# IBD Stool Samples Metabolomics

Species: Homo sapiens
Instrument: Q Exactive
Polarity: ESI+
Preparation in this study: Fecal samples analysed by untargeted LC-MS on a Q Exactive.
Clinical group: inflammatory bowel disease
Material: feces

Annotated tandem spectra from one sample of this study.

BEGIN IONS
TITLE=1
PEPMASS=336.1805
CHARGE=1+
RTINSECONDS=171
73.0288 11 C3H5O2+
86.0966 6 C5H12N+
93.0701 4 C7H9+
95.0493 6 C6H7O+
97.0649 5 C6H9O+
109.0651 4
120.0811 4
121.0652 100 C8H9O+
122.0685 9
135.0809 6 C9H11O+
137.0603 7 C8H9O2+
138.0918 14 C8H12NO+
143.1184 6
164.0710 7 C9H10NO2+
180.1027 5 C10H14NO2+
181.0861 5 C10H13O3+
220.1337 13 C13H18NO2+
336.1810 11 C18H26NO5+ precursor
END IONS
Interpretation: Ion formula C18H26NO5+; adduct and structure open.

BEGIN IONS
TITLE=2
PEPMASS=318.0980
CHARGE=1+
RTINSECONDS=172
70.0655 6 C4H8N+
84.0811 3
86.0966 5
123.0444 60 C7H7O2+
132.1025 3
136.0398 100 C7H6NO2+
137.0431 7
137.0602 4 C8H9O2+
154.0502 44 C7H8NO3+
159.0919 4
165.0550 12 C9H9O3+
194.0818 3
196.0975 3
230.1053 6
257.1651 3
300.0872 4 C16H14NO5+ loss of H2O
301.1191 3
301.1555 10
END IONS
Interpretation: C16H16NO6+; most likely C16H15NO6 as [M+H]+. No structure assigned. Class: Benzene and substituted derivatives.

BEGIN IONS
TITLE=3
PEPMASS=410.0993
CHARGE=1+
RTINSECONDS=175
91.8881 2
178.0504 3 C9H8NO3+
179.0707 2
229.0613 3
239.0454 4 C13H7N2O3+
318.0872 2
320.0681 3 C17H10N3O4+ loss of C3H6O3
329.0559 2
330.0878 4 C19H12N3O3+ loss of CH4O4
331.0717 3 C19H11N2O4+ loss of CH5NO3
338.0775 2
346.0834 4 C19H12N3O4+ loss of CH2O2 + H2O
349.0825 2
374.0777 25 C20H12N3O5+ loss of 2 H2O
375.0814 7
392.0883 68 C20H14N3O6+ loss of H2O
393.0918 15
410.0988 100 C20H16N3O7+ precursor
END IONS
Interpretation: C20H16N3O7+; most likely C20H15N3O7 as [M+H]+. No structure assigned.

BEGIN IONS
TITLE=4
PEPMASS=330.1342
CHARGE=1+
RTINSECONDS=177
86.0967 14 C5H12N+
121.0651 23 C8H9O+
123.0443 11 C7H7O2+
136.0762 100 C8H10NO+
137.0603 7 C8H9O2+
146.1180 6
147.0445 43 C9H7O2+
148.0479 8
149.0598 14 C9H9O2+
157.1334 11
165.0550 51 C9H9O3+
182.0817 67 C9H12NO3+
183.0850 6
213.0914 15 C14H13O2+
293.1540 10
294.1573 6
311.1646 7
313.1074 9 C18H17O5+ loss of NH3
END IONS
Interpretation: Ion formula C18H20NO5+; adduct and structure open.

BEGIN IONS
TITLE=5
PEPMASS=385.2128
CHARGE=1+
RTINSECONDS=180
72.0811 42 C4H10N+
89.1077 3
91.8890 3
107.0493 29 C7H7O+
124.0760 4 C7H10NO+
149.0600 11 C9H9O2+
178.0868 4
180.1023 22 C10H14NO2+
181.1052 3
219.1499 5 C13H19N2O+
220.1335 100 C13H18NO2+
221.1369 12
237.1600 72 C13H21N2O2+
238.1629 10
260.1272 34
261.1306 11
303.1709 7 C17H23N2O3+ loss of C5H6O
385.2135 29 C22H29N2O4+ precursor
END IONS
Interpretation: Ion formula C22H29N2O4+; adduct and structure open.

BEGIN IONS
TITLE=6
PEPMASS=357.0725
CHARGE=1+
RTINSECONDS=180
70.0656 5
81.0337 2
84.0809 3
86.0966 11
105.0699 2
107.0495 3
116.0708 4
130.0868 3
132.1021 2
160.0763 3
199.1808 3
279.0404 4
293.0554 3
321.0508 20 C17H9N2O5+ loss of 2 H2O
322.0533 4
339.0616 100 C17H11N2O6+ loss of H2O
340.0646 18
357.0726 19 C17H13N2O7+ precursor
END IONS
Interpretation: C17H13N2O7+ fits the precursor and fragments; [M+H]+ of C17H12N2O7. Structure not assigned.

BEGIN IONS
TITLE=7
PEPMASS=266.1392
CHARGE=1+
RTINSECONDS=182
71.0496 6 C4H7O+
72.0811 57 C4H10N+
107.0495 4
118.0865 33 C5H12NO2+
121.0652 16 C8H9O+
136.0762 100 C8H10NO+
137.0601 14 C8H9O2+
137.0795 8
147.0445 6 C9H7O2+
149.0602 6 C9H9O2+
179.0708 33 C10H11O3+ loss of C4H9NO
180.0741 4
196.0975 36 C10H14NO3+ loss of C4H6O
197.1007 7
206.1180 15 C12H16NO2+ loss of C2H4O2
220.1333 8 C13H18NO2+ loss of CH2O2
248.0564 4
266.1383 4 C14H20NO4+ precursor
END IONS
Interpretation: Ion formula C14H20NO4+; adduct and structure open.

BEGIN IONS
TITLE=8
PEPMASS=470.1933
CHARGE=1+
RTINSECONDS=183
70.0654 6 C4H8N+
86.0966 9 C5H12N+
116.0711 4
166.0868 4
180.1022 16 C10H14NO2+
181.0973 17 C9H13N2O2+
206.1181 6 C12H16NO2+
303.1713 4 C17H23N2O3+
317.1133 12 C16H17N2O5+
377.1493 11 C22H21N2O4+ loss of C2H7NO3
392.1614 5 C22H22N3O4+ loss of C2H6O3
402.1461 11 C23H20N3O4+ loss of CH8O3
420.1558 35 C23H22N3O5+ loss of CH6O2
421.1594 13
438.1667 100 C23H24N3O6+ loss of CH4O
439.1702 31
440.1721 6
470.1936 17 C24H28N3O7+ precursor
END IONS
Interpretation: C24H28N3O7+; most likely C24H27N3O7 as [M+H]+. No structure assigned.
